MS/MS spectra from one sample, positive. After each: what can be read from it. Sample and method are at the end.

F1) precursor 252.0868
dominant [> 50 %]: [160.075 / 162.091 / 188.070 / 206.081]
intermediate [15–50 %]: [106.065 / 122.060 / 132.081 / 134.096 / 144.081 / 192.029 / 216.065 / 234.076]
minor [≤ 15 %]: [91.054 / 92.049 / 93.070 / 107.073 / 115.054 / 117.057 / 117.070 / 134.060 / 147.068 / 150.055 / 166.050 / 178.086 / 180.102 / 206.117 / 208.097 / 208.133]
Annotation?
C12H14NO5+; most likely C12H13NO5 as [M+H]+. No structure assigned. Eluted at 56 s.
Peak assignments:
  m/z 91.054 C7H7+ (C5H7NO5 lost)
  m/z 92.049 C6H6N+ (C6H8O5 lost)
  m/z 93.070 C7H9+ (C5H5NO5 lost)
  m/z 106.065 C7H8N+ (C5H6O5 lost)
  m/z 107.073 C7H9N+•
  m/z 115.054 C9H7+ (C3H7NO5 lost)
  m/z 117.057 C8H7N+•
  m/z 117.070 C9H9+ (C3H5NO5 lost)
  m/z 122.060 C7H8NO+ (C5H6O4 lost)
  m/z 132.081 C9H10N+ (C3H4O5 lost)
  m/z 134.060 C8H8NO+ (C4H6O4 lost)
  m/z 134.096 C9H12N+ (C3H2O5 lost)
  m/z 144.081 C10H10N+ (C2H4O5 lost)
  m/z 147.068 C9H9NO+•
  m/z 150.055 C8H8NO2+ (C4H6O3 lost)
  m/z 160.075 C10H10NO+ (C2H4O4 lost)
  m/z 162.091 C10H12NO+ (C2H2O4 lost)
  m/z 166.050 C8H8NO3+ (C4H6O2 lost)
  m/z 178.086 C10H12NO2+ (C2H2O3 lost)
  m/z 180.102 C10H14NO2+ (C2O3 lost)
  m/z 188.070 C11H10NO2+ (CH2O2 + H2O lost)
  m/z 192.029 C9H6NO4+ (C3H8O lost)
  m/z 206.081 C11H12NO3+ (CH2O2 lost)
  m/z 208.097 C11H14NO3+ (CO2 lost)
  m/z 216.065 C12H10NO3+ (2 H2O lost)
  m/z 234.076 C12H12NO4+ (H2O lost)

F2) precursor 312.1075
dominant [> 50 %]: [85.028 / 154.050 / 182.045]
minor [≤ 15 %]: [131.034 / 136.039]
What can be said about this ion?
C14H18NO7+; most likely C14H17NO7 as [M+H]+. No structure assigned. Eluted at 56 s.
Peak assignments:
  m/z 85.028 C4H5O2+
  m/z 131.034 C5H7O4+ (C9H11NO3 lost)
  m/z 136.039 C7H6NO2+ (C7H12O5 lost)
  m/z 154.050 C7H8NO3+ (C7H10O4 lost)
  m/z 182.045 C8H8NO4+ (C6H10O3 lost)

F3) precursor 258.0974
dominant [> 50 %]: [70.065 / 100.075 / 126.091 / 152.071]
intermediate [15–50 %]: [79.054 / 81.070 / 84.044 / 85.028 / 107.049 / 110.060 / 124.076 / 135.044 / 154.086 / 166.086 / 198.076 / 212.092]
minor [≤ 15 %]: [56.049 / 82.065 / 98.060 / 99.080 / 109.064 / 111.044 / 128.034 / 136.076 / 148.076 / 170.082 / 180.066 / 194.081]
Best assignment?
The ion is C11H16NO6+. Eluted at 55 s.
Peak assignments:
  m/z 56.049 C3H6N+
  m/z 70.065 C4H8N+ (C7H8O6 lost)
  m/z 79.054 C6H7+ (C5H9NO6 lost)
  m/z 81.070 C6H9+ (C5H7NO6 lost)
  m/z 82.065 C5H8N+ (C6H8O6 lost)
  m/z 84.044 C4H6NO+ (C7H10O5 lost)
  m/z 85.028 C4H5O2+ (C7H11NO4 lost)
  m/z 98.060 C5H8NO+ (C6H8O5 lost)
  m/z 99.080 C6H11O+ (C5H5NO5 lost)
  m/z 100.075 C5H10NO+ (C6H6O5 lost)
  m/z 107.049 C7H7O+ (C4H9NO5 lost)
  m/z 109.064 C7H9O+ (C4H7NO5 lost)
  m/z 110.060 C6H8NO+ (C5H8O5 lost)
  m/z 111.044 C6H7O2+ (C5H9NO4 lost)
  m/z 124.076 C7H10NO+ (C4H6O5 lost)
  m/z 126.091 C7H12NO+ (C4H4O5 lost)
  m/z 128.034 C5H6NO3+ (C6H10O3 lost)
  m/z 135.044 C8H7O2+ (C3H9NO4 lost)
  m/z 136.076 C8H10NO+ (C3H6O5 lost)
  m/z 148.076 C9H10NO+ (C2H6O5 lost)
  m/z 152.071 C8H10NO2+ (C3H6O4 lost)
  m/z 154.086 C8H12NO2+ (C3H4O4 lost)
  m/z 166.086 C9H12NO2+ (C2H4O4 lost)
  m/z 170.082 C8H12NO3+ (C3H4O3 lost)
  m/z 180.066 C9H10NO3+ (C2H6O3 lost)
  m/z 194.081 C10H12NO3+ (CH2O2 + H2O lost)
  m/z 198.076 C9H12NO4+ (C2H4O2 lost)
  m/z 212.092 C10H14NO4+ (CH2O2 lost)

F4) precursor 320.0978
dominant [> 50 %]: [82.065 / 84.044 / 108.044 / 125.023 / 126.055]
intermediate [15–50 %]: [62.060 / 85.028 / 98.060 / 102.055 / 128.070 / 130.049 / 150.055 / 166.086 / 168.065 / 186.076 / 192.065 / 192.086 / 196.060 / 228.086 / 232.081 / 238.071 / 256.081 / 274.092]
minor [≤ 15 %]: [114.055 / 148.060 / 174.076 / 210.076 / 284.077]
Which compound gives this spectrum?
The ion is C12H18NO9+. Class: Carboxylic acids and derivatives. Eluted at 51 s.
Peak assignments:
  m/z 62.060 C2H8NO+
  m/z 82.065 C5H8N+
  m/z 84.044 C4H6NO+
  m/z 85.028 C4H5O2+
  m/z 98.060 C5H8NO+
  m/z 102.055 C4H8NO2+
  m/z 108.044 C6H6NO+
  m/z 114.055 C5H8NO2+
  m/z 125.023 C6H5O3+ (C6H13NO6 lost)
  m/z 126.055 C6H8NO2+ (C6H10O7 lost)
  m/z 128.070 C6H10NO2+ (C6H8O7 lost)
  m/z 130.049 C5H8NO3+ (C7H10O6 lost)
  m/z 148.060 C5H10NO4+ (C7H8O5 lost)
  m/z 150.055 C8H8NO2+ (C4H10O7 lost)
  m/z 166.086 C9H12NO2+ (C3H6O7 lost)
  m/z 168.065 C8H10NO3+ (C4H8O6 lost)
  m/z 174.076 C7H12NO4+ (C5H6O5 lost)
  m/z 186.076 C8H12NO4+ (C4H6O5 lost)
  m/z 192.065 C10H10NO3+ (C2H8O6 lost)
  m/z 192.086 C7H14NO5+ (C5H4O4 lost)
  m/z 196.060 C9H10NO4+ (C3H8O5 lost)
  m/z 210.076 C10H12NO4+ (C2H6O5 lost)
  m/z 228.086 C10H14NO5+ (C2H4O4 lost)
  m/z 232.081 C9H14NO6+ (C3H4O3 lost)
  m/z 238.071 C11H12NO5+ (CH6O4 lost)
  m/z 256.081 C11H14NO6+ (CH2O2 + H2O lost)
  m/z 274.092 C11H16NO7+ (CH2O2 lost)
  m/z 284.077 C12H14NO7+ (2 H2O lost)

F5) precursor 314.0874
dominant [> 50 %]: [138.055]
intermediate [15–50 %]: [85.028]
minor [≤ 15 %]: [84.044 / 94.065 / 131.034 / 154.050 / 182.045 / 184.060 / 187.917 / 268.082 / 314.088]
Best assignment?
C13H16NO8+; most likely C13H15NO8 as [M+H]+. No structure assigned. Eluted at 50 s.
Peak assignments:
  m/z 84.044 C4H6NO+
  m/z 85.028 C4H5O2+
  m/z 94.065 C6H8N+
  m/z 131.034 C5H7O4+ (C8H9NO4 lost)
  m/z 138.055 C7H8NO2+ (C6H8O6 lost)
  m/z 154.050 C7H8NO3+ (C6H8O5 lost)
  m/z 182.045 C8H8NO4+ (C5H8O4 lost)
  m/z 184.060 C8H10NO4+ (C5H6O4 lost)
  m/z 268.082 C12H14NO6+ (CH2O2 lost)
  m/z 314.088 C13H16NO8+ precursor

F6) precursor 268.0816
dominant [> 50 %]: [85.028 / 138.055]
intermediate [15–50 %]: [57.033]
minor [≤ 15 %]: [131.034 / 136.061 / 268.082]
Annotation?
Tentative composition C12H14NO6+. Eluted at 52 s.
Peak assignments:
  m/z 57.033 C3H5O+
  m/z 85.028 C4H5O2+ (C8H9NO4 lost)
  m/z 131.034 C5H7O4+ (C7H7NO2 lost)
  m/z 138.055 C7H8NO2+ (C5H6O4 lost)
  m/z 268.082 C12H14NO6+ precursor

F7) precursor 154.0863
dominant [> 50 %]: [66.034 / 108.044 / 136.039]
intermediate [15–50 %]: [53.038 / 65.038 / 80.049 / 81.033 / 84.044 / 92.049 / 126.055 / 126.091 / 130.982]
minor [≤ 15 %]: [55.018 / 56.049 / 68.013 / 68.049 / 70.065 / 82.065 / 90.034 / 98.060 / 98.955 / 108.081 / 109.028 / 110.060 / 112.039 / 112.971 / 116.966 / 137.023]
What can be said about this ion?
The ion is C8H12NO2+. Co-elutes with F3, which gives this ion as a fragment: possibly formed in the source. Eluted at 56 s.
Peak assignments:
  m/z 53.038 C4H5+ (C4H7NO2 lost)
  m/z 55.018 C3H3O+ (C5H9NO lost)
  m/z 56.049 C3H6N+ (C5H6O2 lost)
  m/z 65.038 C5H5+ (C3H7NO2 lost)
  m/z 66.034 C4H4N+ (C4H8O2 lost)
  m/z 68.013 C3H2NO+ (C5H10O lost)
  m/z 68.049 C4H6N+ (C4H6O2 lost)
  m/z 70.065 C4H8N+ (C4H4O2 lost)
  m/z 80.049 C5H6N+ (C3H6O2 lost)
  m/z 81.033 C5H5O+ (C3H7NO lost)
  m/z 82.065 C5H8N+ (C3H4O2 lost)
  m/z 84.044 C4H6NO+ (C4H6O lost)
  m/z 90.034 C6H4N+ (C2H8O2 lost)
  m/z 92.049 C6H6N+ (C2H6O2 lost)
  m/z 98.060 C5H8NO+ (C3H4O lost)
  m/z 108.044 C6H6NO+ (C2H6O lost)
  m/z 108.081 C7H10N+ (CH2O2 lost)
  m/z 109.028 C6H5O2+ (C2H7N lost)
  m/z 110.060 C6H8NO+ (C2H4O lost)
  m/z 112.039 C5H6NO2+ (C3H6 lost)
  m/z 126.055 C6H8NO2+ (C2H4 lost)
  m/z 126.091 C7H12NO+ (CO lost)

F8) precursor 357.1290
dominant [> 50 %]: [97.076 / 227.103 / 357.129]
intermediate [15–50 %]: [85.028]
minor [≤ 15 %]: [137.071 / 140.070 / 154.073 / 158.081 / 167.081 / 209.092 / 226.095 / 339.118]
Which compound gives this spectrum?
Formula only (level 4): C15H20N2O8, [M+H]+. Eluted at 54 s.
Peak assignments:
  m/z 85.028 C4H5O2+
  m/z 97.076 C5H9N2+
  m/z 137.071 C7H9N2O+
  m/z 140.070 C7H10NO2+
  m/z 154.073 C7H10N2O2+•
  m/z 158.081 C7H12NO3+ (C8H9NO5 lost)
  m/z 167.081 C8H11N2O2+ (C7H10O6 lost)
  m/z 209.092 C10H13N2O3+ (C5H8O5 lost)
  m/z 226.095 C10H14N2O4+•
  m/z 227.103 C10H15N2O4+ (C5H6O4 lost)
  m/z 339.118 C15H19N2O7+ (H2O lost)
  m/z 357.129 C15H21N2O8+ precursor

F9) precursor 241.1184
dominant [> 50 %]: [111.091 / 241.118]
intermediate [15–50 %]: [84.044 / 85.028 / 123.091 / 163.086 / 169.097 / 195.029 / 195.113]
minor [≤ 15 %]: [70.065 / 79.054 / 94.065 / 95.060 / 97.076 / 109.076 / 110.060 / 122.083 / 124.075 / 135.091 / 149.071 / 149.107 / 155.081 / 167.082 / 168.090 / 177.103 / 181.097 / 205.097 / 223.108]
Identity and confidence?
The ion is C11H17N2O4+. Eluted at 54 s.
Peak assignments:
  m/z 70.065 C4H8N+ (C7H9NO4 lost)
  m/z 79.054 C6H7+ (C5H10N2O4 lost)
  m/z 84.044 C4H6NO+ (C7H11NO3 lost)
  m/z 85.028 C4H5O2+ (C7H12N2O2 lost)
  m/z 94.065 C6H8N+ (C5H9NO4 lost)
  m/z 95.060 C5H7N2+ (C6H10O4 lost)
  m/z 97.076 C5H9N2+ (C6H8O4 lost)
  m/z 109.076 C6H9N2+ (C5H8O4 lost)
  m/z 110.060 C6H8NO+ (C5H9NO3 lost)
  m/z 111.091 C6H11N2+ (C5H6O4 lost)
  m/z 123.091 C7H11N2+ (C4H6O4 lost)
  m/z 124.075 C7H10NO+ (C4H7NO3 lost)
  m/z 135.091 C8H11N2+ (C3H6O4 lost)
  m/z 149.071 C8H9N2O+ (C3H8O3 lost)
  m/z 149.107 C9H13N2+ (C2H4O4 lost)
  m/z 155.081 C7H11N2O2+ (C4H6O2 lost)
  m/z 163.086 C9H11N2O+ (C2H6O3 lost)
  m/z 167.082 C8H11N2O2+ (C3H6O2 lost)
  m/z 168.090 C8H12N2O2+•
  m/z 169.097 C8H13N2O2+ (C3H4O2 lost)
  m/z 177.103 C10H13N2O+ (CH2O2 + H2O lost)
  m/z 181.097 C9H13N2O2+ (C2H4O2 lost)
  m/z 195.113 C10H15N2O2+ (CH2O2 lost)
  m/z 205.097 C11H13N2O2+ (2 H2O lost)
  m/z 223.108 C11H15N2O3+ (H2O lost)
  m/z 241.118 C11H17N2O4+ precursor

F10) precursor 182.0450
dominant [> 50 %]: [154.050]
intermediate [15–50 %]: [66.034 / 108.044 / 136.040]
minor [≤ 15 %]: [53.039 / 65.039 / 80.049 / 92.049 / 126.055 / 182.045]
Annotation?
The ion is C8H8NO4+. Class: Pyridines and derivatives. Eluted at 53 s.
Peak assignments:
  m/z 53.039 C4H5+ (C4H3NO4 lost)
  m/z 65.039 C5H5+ (C3H3NO4 lost)
  m/z 66.034 C4H4N+ (C4H4O4 lost)
  m/z 80.049 C5H6N+ (C3H2O4 lost)
  m/z 92.049 C6H6N+ (C2H2O4 lost)
  m/z 108.044 C6H6NO+ (C2H2O3 lost)
  m/z 126.055 C6H8NO2+ (C2O2 lost)
  m/z 136.040 C7H6NO2+ (CH2O2 lost)
  m/z 154.050 C7H8NO3+ (CO lost)
  m/z 182.045 C8H8NO4+ precursor

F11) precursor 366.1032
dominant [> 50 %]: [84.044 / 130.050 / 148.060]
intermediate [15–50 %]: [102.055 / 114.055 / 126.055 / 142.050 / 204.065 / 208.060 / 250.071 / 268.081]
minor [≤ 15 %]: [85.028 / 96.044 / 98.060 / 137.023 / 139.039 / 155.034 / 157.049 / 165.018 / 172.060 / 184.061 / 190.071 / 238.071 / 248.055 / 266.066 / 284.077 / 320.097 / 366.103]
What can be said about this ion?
The ion is C13H20NO11+. Class: Carboxylic acids and derivatives. Eluted at 49 s.
Peak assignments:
  m/z 84.044 C4H6NO+
  m/z 85.028 C4H5O2+
  m/z 96.044 C5H6NO+
  m/z 98.060 C5H8NO+
  m/z 102.055 C4H8NO2+
  m/z 114.055 C5H8NO2+
  m/z 126.055 C6H8NO2+
  m/z 130.050 C5H8NO3+
  m/z 137.023 C7H5O3+
  m/z 139.039 C7H7O3+
  m/z 142.050 C6H8NO3+
  m/z 148.060 C5H10NO4+
  m/z 155.034 C7H7O4+
  m/z 157.049 C7H9O4+
  m/z 165.018 C8H5O4+
  m/z 172.060 C7H10NO4+ (C6H10O7 lost)
  m/z 184.061 C8H10NO4+ (C5H10O7 lost)
  m/z 190.071 C7H12NO5+ (C6H8O6 lost)
  m/z 204.065 C11H10NO3+ (C2H10O8 lost)
  m/z 208.060 C10H10NO4+ (C3H10O7 lost)
  m/z 238.071 C11H12NO5+ (C2H8O6 lost)
  m/z 248.055 C12H10NO5+ (CH10O6 lost)
  m/z 250.071 C12H12NO5+ (CH8O6 lost)
  m/z 266.066 C12H12NO6+ (CH8O5 lost)
  m/z 268.081 C12H14NO6+ (CH6O5 lost)
  m/z 284.077 C12H14NO7+ (CH6O4 lost)
  m/z 320.097 C12H18NO9+ (CH2O2 lost)
  m/z 366.103 C13H20NO11+ precursor

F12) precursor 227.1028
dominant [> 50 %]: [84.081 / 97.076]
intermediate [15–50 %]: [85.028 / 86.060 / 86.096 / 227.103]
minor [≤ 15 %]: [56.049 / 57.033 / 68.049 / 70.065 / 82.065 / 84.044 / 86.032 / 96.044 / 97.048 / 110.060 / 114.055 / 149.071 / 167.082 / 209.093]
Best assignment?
The ion is C10H15N2O4+. Eluted at 54 s.
Peak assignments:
  m/z 56.049 C3H6N+ (C7H9NO4 lost)
  m/z 57.033 C3H5O+ (C7H10N2O3 lost)
  m/z 68.049 C4H6N+ (C6H9NO4 lost)
  m/z 70.065 C4H8N+ (C6H7NO4 lost)
  m/z 82.065 C5H8N+ (C5H7NO4 lost)
  m/z 84.044 C4H6NO+ (C6H9NO3 lost)
  m/z 84.081 C5H10N+ (C5H5NO4 lost)
  m/z 85.028 C4H5O2+ (C6H10N2O2 lost)
  m/z 86.060 C4H8NO+ (C6H7NO3 lost)
  m/z 86.096 C5H12N+ (C5H3NO4 lost)
  m/z 96.044 C5H6NO+ (C5H9NO3 lost)
  m/z 97.076 C5H9N2+ (C5H6O4 lost)
  m/z 110.060 C6H8NO+ (C4H7NO3 lost)
  m/z 114.055 C5H8NO2+ (C5H7NO2 lost)
  m/z 149.071 C8H9N2O+ (C2H6O3 lost)
  m/z 167.082 C8H11N2O2+ (C2H4O2 lost)
  m/z 209.093 C10H13N2O3+ (H2O lost)
  m/z 227.103 C10H15N2O4+ precursor

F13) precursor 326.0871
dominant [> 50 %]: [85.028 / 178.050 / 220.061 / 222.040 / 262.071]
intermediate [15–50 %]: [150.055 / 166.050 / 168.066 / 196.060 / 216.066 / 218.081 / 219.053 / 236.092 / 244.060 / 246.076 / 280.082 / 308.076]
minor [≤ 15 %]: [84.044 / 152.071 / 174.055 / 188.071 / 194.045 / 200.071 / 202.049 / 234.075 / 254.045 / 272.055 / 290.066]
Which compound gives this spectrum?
C14H16NO8+; most likely C14H15NO8 as [M+H]+. No structure assigned. Eluted at 54 s.
Peak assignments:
  m/z 84.044 C4H6NO+
  m/z 85.028 C4H5O2+
  m/z 150.055 C8H8NO2+ (C6H8O6 lost)
  m/z 152.071 C8H10NO2+ (C6H6O6 lost)
  m/z 166.050 C8H8NO3+ (C6H8O5 lost)
  m/z 168.066 C8H10NO3+ (C6H6O5 lost)
  m/z 174.055 C10H8NO2+ (C4H8O6 lost)
  m/z 178.050 C9H8NO3+ (C5H8O5 lost)
  m/z 188.071 C11H10NO2+ (C3H6O6 lost)
  m/z 194.045 C9H8NO4+ (C5H8O4 lost)
  m/z 196.060 C9H10NO4+ (C5H6O4 lost)
  m/z 200.071 C12H10NO2+ (C2H6O6 lost)
  m/z 202.049 C11H8NO3+ (C3H8O5 lost)
  m/z 216.066 C12H10NO3+ (C2H6O5 lost)
  m/z 218.081 C12H12NO3+ (C2H4O5 lost)
  m/z 219.053 C11H9NO4+•
  m/z 220.061 C11H10NO4+ (C3H6O4 lost)
  m/z 222.040 C10H8NO5+ (C4H8O3 lost)
  m/z 234.075 C12H12NO4+ (C2H4O4 lost)
  m/z 236.092 C12H14NO4+ (C2H2O4 lost)
  m/z 244.060 C13H10NO4+ (CH6O4 lost)
  m/z 246.076 C13H12NO4+ (CH4O4 lost)
  m/z 254.045 C14H8NO4+ (H8O4 lost)
  m/z 262.071 C13H12NO5+ (CH2O2 + H2O lost)
  m/z 272.055 C14H10NO5+ (3 H2O lost)
  m/z 280.082 C13H14NO6+ (CH2O2 lost)
  m/z 290.066 C14H12NO6+ (2 H2O lost)
  m/z 308.076 C14H14NO7+ (H2O lost)

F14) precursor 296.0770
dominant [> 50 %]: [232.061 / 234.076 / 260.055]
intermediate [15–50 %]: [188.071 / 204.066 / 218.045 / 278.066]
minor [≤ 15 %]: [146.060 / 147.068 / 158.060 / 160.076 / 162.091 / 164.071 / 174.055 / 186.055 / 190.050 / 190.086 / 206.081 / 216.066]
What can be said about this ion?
C13H14NO7+; most likely C13H13NO7 as [M+H]+. No structure assigned. Eluted at 55 s.
Peak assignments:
  m/z 146.060 C9H8NO+ (C4H6O6 lost)
  m/z 158.060 C10H8NO+ (C3H6O6 lost)
  m/z 160.076 C10H10NO+ (C3H4O6 lost)
  m/z 162.091 C10H12NO+ (C3H2O6 lost)
  m/z 164.071 C9H10NO2+ (C4H4O5 lost)
  m/z 174.055 C10H8NO2+ (C3H6O5 lost)
  m/z 186.055 C11H8NO2+ (C2H6O5 lost)
  m/z 188.071 C11H10NO2+ (C2H4O5 lost)
  m/z 190.050 C10H8NO3+ (C3H6O4 lost)
  m/z 190.086 C11H12NO2+ (C2H2O5 lost)
  m/z 204.066 C11H10NO3+ (C2H4O4 lost)
  m/z 206.081 C11H12NO3+ (C2H2O4 lost)
  m/z 216.066 C12H10NO3+ (CH4O4 lost)
  m/z 218.045 C11H8NO4+ (C2H6O3 lost)
  m/z 232.061 C12H10NO4+ (CH2O2 + H2O lost)
  m/z 234.076 C12H12NO4+ (CH2O3 lost)
  m/z 260.055 C13H10NO5+ (2 H2O lost)
  m/z 278.066 C13H12NO6+ (H2O lost)

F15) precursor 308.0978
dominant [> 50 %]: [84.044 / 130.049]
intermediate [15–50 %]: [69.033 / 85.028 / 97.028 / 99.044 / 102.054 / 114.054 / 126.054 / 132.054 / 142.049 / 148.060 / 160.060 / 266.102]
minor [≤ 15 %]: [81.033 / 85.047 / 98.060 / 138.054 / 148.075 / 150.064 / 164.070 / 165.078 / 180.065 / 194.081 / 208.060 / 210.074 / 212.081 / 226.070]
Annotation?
The ion is C11H18NO9+. Class: Carboxylic acids and derivatives. Eluted at 50 s.
Peak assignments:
  m/z 69.033 C4H5O+
  m/z 81.033 C5H5O+
  m/z 84.044 C4H6NO+
  m/z 85.028 C4H5O2+
  m/z 97.028 C5H5O2+
  m/z 98.060 C5H8NO+
  m/z 99.044 C5H7O2+
  m/z 102.054 C4H8NO2+
  m/z 114.054 C5H8NO2+ (C6H10O7 lost)
  m/z 126.054 C6H8NO2+ (C5H10O7 lost)
  m/z 130.049 C5H8NO3+ (C6H10O6 lost)
  m/z 138.054 C7H8NO2+ (C4H10O7 lost)
  m/z 142.049 C6H8NO3+ (C5H10O6 lost)
  m/z 148.060 C5H10NO4+ (C6H8O5 lost)
  m/z 148.075 C9H10NO+ (C2H8O8 lost)
  m/z 160.060 C6H10NO4+ (C5H8O5 lost)
  m/z 164.070 C9H10NO2+ (C2H8O7 lost)
  m/z 180.065 C9H10NO3+ (C2H8O6 lost)
  m/z 194.081 C10H12NO3+ (CH6O6 lost)
  m/z 208.060 C10H10NO4+ (CH8O5 lost)
  m/z 226.070 C10H12NO5+ (CH6O4 lost)

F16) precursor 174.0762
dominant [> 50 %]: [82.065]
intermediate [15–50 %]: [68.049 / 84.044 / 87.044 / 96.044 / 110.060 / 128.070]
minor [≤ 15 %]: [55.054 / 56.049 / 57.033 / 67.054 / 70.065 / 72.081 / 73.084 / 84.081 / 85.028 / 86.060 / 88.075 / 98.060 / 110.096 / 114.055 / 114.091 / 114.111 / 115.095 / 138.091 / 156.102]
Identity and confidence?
The ion is C7H12NO4+. Class: Carboxylic acids and derivatives. Eluted at 51 s.
Ranked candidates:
  2-(ethenylamino)pentanedioic acid, C=CNC(CCC(=O)O)C(=O)O as [M+H]+ 0.06
  2-(1-hydroxyethylamino)pentanedioic acid, CC(O)NC(CCC(=O)O)C(=O)O as [M+H-H2O]+ 0.04
  something else 0.90
Peak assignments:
  m/z 55.054 C4H7+ (C3H5NO4 lost)
  m/z 56.049 C3H6N+ (C4H6O4 lost)
  m/z 57.033 C3H5O+ (C4H7NO3 lost)
  m/z 67.054 C5H7+ (C2H5NO4 lost)
  m/z 68.049 C4H6N+ (C3H6O4 lost)
  m/z 70.065 C4H8N+ (C3H4O4 lost)
  m/z 72.081 C4H10N+ (C3H2O4 lost)
  m/z 82.065 C5H8N+ (C2H4O4 lost)
  m/z 84.044 C4H6NO+ (C3H6O3 lost)
  m/z 84.081 C5H10N+ (C2H2O4 lost)
  m/z 85.028 C4H5O2+ (C3H7NO2 lost)
  m/z 86.060 C4H8NO+ (C3H4O3 lost)
  m/z 87.044 C4H7O2+ (C3H5NO2 lost)
  m/z 88.075 C4H10NO+ (C3H2O3 lost)
  m/z 96.044 C5H6NO+ (C2H6O3 lost)
  m/z 98.060 C5H8NO+ (C2H4O3 lost)
  m/z 110.060 C6H8NO+ (CH2O2 + H2O lost)
  m/z 114.055 C5H8NO2+ (C2H4O2 lost)
  m/z 128.070 C6H10NO2+ (CH2O2 lost)

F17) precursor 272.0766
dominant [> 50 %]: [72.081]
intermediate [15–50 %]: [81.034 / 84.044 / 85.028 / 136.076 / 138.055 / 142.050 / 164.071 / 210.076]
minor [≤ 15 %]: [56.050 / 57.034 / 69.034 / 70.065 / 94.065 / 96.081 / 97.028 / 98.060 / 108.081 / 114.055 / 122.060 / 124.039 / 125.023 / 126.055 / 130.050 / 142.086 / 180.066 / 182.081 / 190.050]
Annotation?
Tentative composition C11H14NO7+. Class: Carboxylic acids and derivatives. Eluted at 53 s.
Peak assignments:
  m/z 56.050 C3H6N+
  m/z 57.034 C3H5O+
  m/z 69.034 C4H5O+
  m/z 70.065 C4H8N+
  m/z 72.081 C4H10N+ (C7H4O7 lost)
  m/z 81.034 C5H5O+ (C6H9NO6 lost)
  m/z 84.044 C4H6NO+ (C7H8O6 lost)
  m/z 85.028 C4H5O2+ (C7H9NO5 lost)
  m/z 94.065 C6H8N+ (C5H6O7 lost)
  m/z 96.081 C6H10N+ (C5H4O7 lost)
  m/z 97.028 C5H5O2+ (C6H9NO5 lost)
  m/z 98.060 C5H8NO+ (C6H6O6 lost)
  m/z 108.081 C7H10N+ (C4H4O7 lost)
  m/z 114.055 C5H8NO2+ (C6H6O5 lost)
  m/z 122.060 C7H8NO+ (C4H6O6 lost)
  m/z 124.039 C6H6NO2+ (C5H8O5 lost)
  m/z 125.023 C6H5O3+ (C5H9NO4 lost)
  m/z 126.055 C6H8NO2+ (C5H6O5 lost)
  m/z 130.050 C5H8NO3+ (C6H6O4 lost)
  m/z 136.076 C8H10NO+ (C3H4O6 lost)
  m/z 138.055 C7H8NO2+ (C4H6O5 lost)
  m/z 142.050 C6H8NO3+ (C5H6O4 lost)
  m/z 142.086 C7H12NO2+ (C4H2O5 lost)
  m/z 164.071 C9H10NO2+ (C2H4O5 lost)
  m/z 180.066 C9H10NO3+ (C2H4O4 lost)
  m/z 182.081 C9H12NO3+ (C2H2O4 lost)
  m/z 190.050 C10H8NO3+ (CH6O4 lost)
  m/z 210.076 C10H12NO4+ (CH2O3 lost)

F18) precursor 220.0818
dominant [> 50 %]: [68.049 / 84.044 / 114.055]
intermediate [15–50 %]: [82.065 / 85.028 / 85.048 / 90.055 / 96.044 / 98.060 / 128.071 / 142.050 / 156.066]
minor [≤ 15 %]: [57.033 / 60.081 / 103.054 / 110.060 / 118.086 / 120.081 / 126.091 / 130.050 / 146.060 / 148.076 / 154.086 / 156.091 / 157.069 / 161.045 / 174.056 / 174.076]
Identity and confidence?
C8H14NO6+; most likely C8H13NO6 as [M+H]+. No structure assigned. Class: Carboxylic acids and derivatives. Eluted at 52 s.
Ranked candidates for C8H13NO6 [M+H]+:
  2-[(2-methoxyacetyl)amino]pentanedioic acid, COCC(=O)NC(CCC(=O)O)C(=O)O 0.37
  something else 0.63
Peak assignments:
  m/z 57.033 C3H5O+ (C5H9NO5 lost)
  m/z 60.081 C3H10N+ (C5H4O6 lost)
  m/z 68.049 C4H6N+ (C4H8O6 lost)
  m/z 82.065 C5H8N+ (C3H6O6 lost)
  m/z 84.044 C4H6NO+ (C4H8O5 lost)
  m/z 85.028 C4H5O2+ (C4H9NO4 lost)
  m/z 90.055 C3H8NO2+ (C5H6O4 lost)
  m/z 96.044 C5H6NO+ (C3H8O5 lost)
  m/z 98.060 C5H8NO+ (C3H6O5 lost)
  m/z 110.060 C6H8NO+ (C2H6O5 lost)
  m/z 114.055 C5H8NO2+ (C3H6O4 lost)
  m/z 118.086 C5H12NO2+ (C3H2O4 lost)
  m/z 128.071 C6H10NO2+ (C2H4O4 lost)
  m/z 130.050 C5H8NO3+ (C3H6O3 lost)
  m/z 142.050 C6H8NO3+ (C2H6O3 lost)
  m/z 156.066 C7H10NO3+ (CH2O2 + H2O lost)
  m/z 161.045 C6H9O5+ (C2H5NO lost)
  m/z 174.076 C7H12NO4+ (CH2O2 lost)

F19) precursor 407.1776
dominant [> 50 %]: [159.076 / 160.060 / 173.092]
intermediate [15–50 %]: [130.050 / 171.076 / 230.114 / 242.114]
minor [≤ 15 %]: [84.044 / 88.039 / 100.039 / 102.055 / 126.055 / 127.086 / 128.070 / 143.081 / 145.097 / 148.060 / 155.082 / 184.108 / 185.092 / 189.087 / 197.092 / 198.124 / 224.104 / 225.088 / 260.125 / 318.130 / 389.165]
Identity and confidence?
C15H27N4O9+; most likely C15H26N4O9 as [M+H]+. No structure assigned. Class: Carboxylic acids and derivatives. Eluted at 49 s.
Ranked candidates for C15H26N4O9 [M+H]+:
  CNC(=O)CN(CCN(CCN(CC(=O)O)CC(=O)O)CC(=O)O)CC(=O)O 0.11
  something else 0.89
Peak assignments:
  m/z 84.044 C4H6NO+
  m/z 88.039 C3H6NO2+
  m/z 100.039 C4H6NO2+
  m/z 102.055 C4H8NO2+
  m/z 126.055 C6H8NO2+
  m/z 127.086 C6H11N2O+
  m/z 128.070 C6H10NO2+
  m/z 130.050 C5H8NO3+
  m/z 143.081 C6H11N2O2+
  m/z 145.097 C6H13N2O2+
  m/z 148.060 C5H10NO4+
  m/z 155.082 C7H11N2O2+
  m/z 159.076 C6H11N2O3+
  m/z 160.060 C6H10NO4+
  m/z 171.076 C7H11N2O3+
  m/z 173.092 C7H13N2O3+
  m/z 184.108 C8H14N3O2+
  m/z 185.092 C8H13N2O3+
  m/z 189.087 C7H13N2O4+
  m/z 197.092 C9H13N2O3+
  m/z 198.124 C9H16N3O2+
  m/z 225.088 C10H13N2O4+ (C5H14N2O5 lost)
  m/z 230.114 C9H16N3O4+ (C6H11NO5 lost)
  m/z 242.114 C10H16N3O4+ (C5H11NO5 lost)
  m/z 389.165 C15H25N4O8+ (H2O lost)

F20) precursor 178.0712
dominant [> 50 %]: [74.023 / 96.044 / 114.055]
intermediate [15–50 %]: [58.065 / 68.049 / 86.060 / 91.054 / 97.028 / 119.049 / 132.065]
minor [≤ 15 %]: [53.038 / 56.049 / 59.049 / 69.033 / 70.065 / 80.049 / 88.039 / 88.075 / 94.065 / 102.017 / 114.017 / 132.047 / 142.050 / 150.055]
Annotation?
The ion is C6H12NO5+. Class: Carboxylic acids and derivatives. Eluted at 52 s.
Peak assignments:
  m/z 53.038 C4H5+ (C2H7NO5 lost)
  m/z 56.049 C3H6N+ (C3H6O5 lost)
  m/z 58.065 C3H8N+ (C3H4O5 lost)
  m/z 59.049 C3H7O+ (C3H5NO4 lost)
  m/z 68.049 C4H6N+ (C2H6O5 lost)
  m/z 69.033 C4H5O+ (C2H7NO4 lost)
  m/z 70.065 C4H8N+ (C2H4O5 lost)
  m/z 74.023 C2H4NO2+ (C4H8O3 lost)
  m/z 80.049 C5H6N+ (CH6O5 lost)
  m/z 86.060 C4H8NO+ (C2H4O4 lost)
  m/z 88.039 C3H6NO2+ (C3H6O3 lost)
  m/z 88.075 C4H10NO+ (C2H2O4 lost)
  m/z 96.044 C5H6NO+ (CH6O4 lost)
  m/z 97.028 C5H5O2+ (CH7NO3 lost)
  m/z 114.055 C5H8NO2+ (CH2O2 + H2O lost)
  m/z 132.065 C5H10NO3+ (CH2O2 lost)
  m/z 142.050 C6H8NO3+ (2 H2O lost)

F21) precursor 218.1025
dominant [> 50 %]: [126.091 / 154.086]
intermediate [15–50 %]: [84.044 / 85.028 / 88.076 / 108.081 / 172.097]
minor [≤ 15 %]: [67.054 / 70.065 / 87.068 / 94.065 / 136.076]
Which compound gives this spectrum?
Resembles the [M+H]+ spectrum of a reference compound (CC(NC(CCC(=O)O)C(=O)O)C(=O)O, m/z 220.0816); the precursor differs by +CH2 -O. That gives C9H15NO5 ([M+H]+). The scaffold is a hypothesis. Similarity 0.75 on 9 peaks. Eluted at 53 s.
Peak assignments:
  m/z 84.044 C4H6NO+ (C5H10O4 lost)
  m/z 85.028 C4H5O2+ (C5H11NO3 lost)
  m/z 88.076 C4H10NO+ (C5H6O4 lost)
  m/z 108.081 C7H10N+ (C2H6O5 lost)
  m/z 126.091 C7H12NO+ (C2H4O4 lost)
  m/z 154.086 C8H12NO2+ (CH2O2 + H2O lost)
  m/z 172.097 C8H14NO3+ (CH2O2 lost)

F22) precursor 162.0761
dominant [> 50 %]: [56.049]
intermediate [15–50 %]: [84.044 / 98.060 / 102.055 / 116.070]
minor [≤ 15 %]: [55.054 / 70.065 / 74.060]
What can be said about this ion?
C6H12NO4+; most likely C6H11NO4 as [M+H]+. No structure assigned. Class: Carboxylic acids and derivatives. Eluted at 51 s.
Peak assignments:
  m/z 55.054 C4H7+ (C2H5NO4 lost)
  m/z 56.049 C3H6N+ (C3H6O4 lost)
  m/z 70.065 C4H8N+ (C2H4O4 lost)
  m/z 74.060 C3H8NO+ (C3H4O3 lost)
  m/z 84.044 C4H6NO+ (C2H6O3 lost)
  m/z 98.060 C5H8NO+ (CH2O2 + H2O lost)
  m/z 102.055 C4H8NO2+ (C2H4O2 lost)
  m/z 116.070 C5H10NO2+ (CH2O2 lost)

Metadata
Source: Amycolatopsis japonicum
Acquired on: Orbitrap ID-X
Study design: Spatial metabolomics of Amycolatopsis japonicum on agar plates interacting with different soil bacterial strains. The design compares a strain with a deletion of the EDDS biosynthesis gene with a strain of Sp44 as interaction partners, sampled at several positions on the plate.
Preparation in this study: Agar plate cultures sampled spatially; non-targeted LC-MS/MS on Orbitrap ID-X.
Genotype: EDDS gene deletion mutant
Setting: agar plate
Title: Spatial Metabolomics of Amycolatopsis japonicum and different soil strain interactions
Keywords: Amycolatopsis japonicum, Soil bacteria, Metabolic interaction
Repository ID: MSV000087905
